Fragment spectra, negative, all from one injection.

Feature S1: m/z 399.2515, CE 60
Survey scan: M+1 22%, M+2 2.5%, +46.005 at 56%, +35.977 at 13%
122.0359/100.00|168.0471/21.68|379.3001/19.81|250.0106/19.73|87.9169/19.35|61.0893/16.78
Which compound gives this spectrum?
Ion formula C23H36NaO4-; adduct and structure open. This ion alone may not settle the call. (p = 0.90). RT = 533 s

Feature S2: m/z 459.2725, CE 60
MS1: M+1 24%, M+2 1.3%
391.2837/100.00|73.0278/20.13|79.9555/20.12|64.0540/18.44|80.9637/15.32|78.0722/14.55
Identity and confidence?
Ion formula C25H40NaO6-; adduct and structure open. This ion alone may not settle the call. (p = 0.98). RT = 339 s

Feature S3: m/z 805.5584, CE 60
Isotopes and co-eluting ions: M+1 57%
69.0330/100.00 "C2H6NaO-"|391.2856/40.23 "C22H40NaO4-"|343.2678/25.15|345.2803/24.78|530.5417/24.13|521.3028/23.97|162.8516/22.83|212.1446/20.80|124.9934/19.26|71.0487/18.63
What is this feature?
Ion formula C48H78NaO8-; adduct and structure open. This ion alone may not settle the call. (p = 0.93). RT = 433 s

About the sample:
Sample origin: Rattus norvegicus
Mass spectrometer: Thermo Q Exactive Orbitrap
Treatment: Rhododendron molle extract
Dose: 0.315 g/kg body weight
Material: feces
Time: 2 weeks
Health: CCl4-induced liver fibrosis
Data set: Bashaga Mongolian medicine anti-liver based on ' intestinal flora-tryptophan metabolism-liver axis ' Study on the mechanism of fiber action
